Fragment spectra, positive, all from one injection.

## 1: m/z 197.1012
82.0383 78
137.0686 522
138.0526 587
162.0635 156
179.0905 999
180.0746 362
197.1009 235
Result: C6H14N4O2, seen as [M+Na]+. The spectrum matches Arginine, C(CNC(=N)N)CC(N)C(=O)O (MSI level 2). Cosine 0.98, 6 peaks. Retention 0.8 min.
Peak formulas, by exact mass: 137.0686 C5H10N2NaO+ (CH4N2O lost); 138.0526 C5H9NNaO2+ (CH5N3 lost); 179.0905 C6H12N4NaO+ (H2O lost); 180.0746 C6H11N3NaO2+ (NH3 lost); 197.1009 C6H14N4NaO2+ precursor

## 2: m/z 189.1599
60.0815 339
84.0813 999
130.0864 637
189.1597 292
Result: Composition C9H21N2O2+; not identified further. Likely class: Carboxylic acids and derivatives. (p = 1.00). Retention 0.9 min.
Peak formulas, by exact mass: 60.0815 C3H10N+; 84.0813 C5H10N+; 130.0864 C6H12NO2+ (C3H9N lost); 189.1597 C9H21N2O2+ precursor

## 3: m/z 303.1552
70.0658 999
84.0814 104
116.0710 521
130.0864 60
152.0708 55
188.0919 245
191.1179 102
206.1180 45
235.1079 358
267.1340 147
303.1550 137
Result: Likely formula C13H22N2O6 ([M+H]+, ion C13H23N2O6+). (p = 0.78). Retention 0.9 min.
Peak formulas, by exact mass: 70.0658 C4H8N+; 84.0814 C5H10N+; 116.0710 C5H10NO2+; 130.0864 C6H12NO2+; 152.0708 C8H10NO2+; 188.0919 C8H14NO4+; 191.1179 C11H15N2O+; 206.1180 C12H16NO2+ (CH7NO4 lost); 235.1079 C12H15N2O3+ (CH8O3 lost); 267.1340 C13H19N2O4+ (2 H2O lost); 303.1550 C13H23N2O6+ precursor
Structure candidates for C13H22N2O6 [M+H]+, most likely first: Mycosporine-ornithine, COC1=C(NCCCC(N)C(=O)O)CC(O)(CO)CC1=O, p=48%; Mycosporine glutaminol, COC1=C(NC(CO)CCC(N)=O)CC(O)(CO)CC1=O, p=12%; other, p=40%

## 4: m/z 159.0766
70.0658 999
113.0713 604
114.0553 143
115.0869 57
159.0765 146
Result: Likely formula C6H10N2O3 ([M+H]+, ion C6H11N2O3+). (p = 0.86). Retention 1.0 min.
Peak formulas, by exact mass: 70.0658 C4H8N+ (C2H3NO3 lost); 113.0713 C5H9N2O+ (CH2O2 lost); 114.0553 C5H8NO2+ (CH3NO lost); 115.0869 C5H11N2O+ (CO2 lost); 159.0765 C6H11N2O3+ precursor
Structure candidates for C6H10N2O3 [M+H]+, most likely first: NC(CCCN=C=O)C(=O)O (in silico), p=9%; 2-oxo-1,3-diazepane-4-carboxylic acid, O=C1NCCCC(C(=O)O)N1, p=7%; other, p=84%

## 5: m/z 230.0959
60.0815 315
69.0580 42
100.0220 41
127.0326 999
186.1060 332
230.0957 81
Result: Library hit: Ergothioneine; C9H16N3O2S; [M]+; C[N+](C)(C)C(Cc1c[nH]c(=S)[nH]1)C(=O)O. Compound class: Organic acids and derivatives > Carboxylic acids and derivatives. Retention 1.0 min.
Peak formulas, by exact mass: 60.0815 C3H10N+ protonated trimethylamine; 100.0220 C4H6NS+; 127.0326 C5H7N2S+; 186.1060 C8H16N3S+ (CO2 lost); 230.0957 C9H16N3O2S+ precursor

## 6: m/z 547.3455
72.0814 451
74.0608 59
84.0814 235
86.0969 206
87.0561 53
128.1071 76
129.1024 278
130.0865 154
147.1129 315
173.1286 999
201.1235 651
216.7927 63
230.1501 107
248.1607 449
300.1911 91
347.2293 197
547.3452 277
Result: Likely formula C24H46N6O8 ([M+H]+, ion C24H47N6O8+). Likely class: Carboxylic acids and derivatives. (p = 0.99). Retention 1.0 min.
Peak formulas, by exact mass: 72.0814 C4H10N+; 74.0608 C3H8NO+; 84.0814 C5H10N+; 86.0969 C5H12N+; 87.0561 C3H7N2O+; 128.1071 C7H14NO+; 129.1024 C6H13N2O+; 130.0865 C6H12NO2+; 147.1129 C6H15N2O2+; 173.1286 C8H17N2O2+; 201.1235 C9H17N2O3+; 230.1501 C10H20N3O3+; 248.1607 C10H22N3O4+; 347.2293 C15H31N4O5+; 547.3452 C24H47N6O8+ precursor

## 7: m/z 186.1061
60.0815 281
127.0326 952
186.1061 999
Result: Composition C8H16N3S+; not identified further. May be an in-source fragment. (p = 1.00). Retention 1.0 min.
Peak formulas, by exact mass: 60.0815 C3H10N+; 127.0326 C5H7N2S+ (C3H9N lost); 186.1061 C8H16N3S+ precursor

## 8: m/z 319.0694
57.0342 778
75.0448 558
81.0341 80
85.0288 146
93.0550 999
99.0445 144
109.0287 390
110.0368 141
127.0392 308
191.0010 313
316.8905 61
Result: Likely formula C9H18O10S ([M+H]+, ion C9H19O10S+). Likely class: Glycerolipids. (p = 0.98). Retention 1.1 min.
Peak formulas, by exact mass: 57.0342 C3H5O+; 75.0448 C3H7O2+; 81.0341 C5H5O+; 85.0288 C4H5O2+; 93.0550 C3H9O3+; 99.0445 C5H7O2+; 109.0287 C6H5O2+; 110.0368 C6H6O2+•; 127.0392 C6H7O3+; 191.0010 C6H7O5S+
Structure candidates for C9H18O10S [M+H]+, most likely first: O=S(=O)(O)CC1OC(OCC(O)CO)C(O)C(O)C1O, p=48%; O=S(=O)(O)CC1OC(OC(CO)CO)C(O)C(O)C1O, p=12%; other, p=40%

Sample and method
Organism or sample type: Fischerella muscicola PCC 7414
MS platform: Q Exactive HF
Preparation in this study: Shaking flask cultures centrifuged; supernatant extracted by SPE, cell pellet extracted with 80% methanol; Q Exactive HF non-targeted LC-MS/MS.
Sample metadata: setting: shaking flask culture; extract: 80% methanol; material: cell pellet
Dataset: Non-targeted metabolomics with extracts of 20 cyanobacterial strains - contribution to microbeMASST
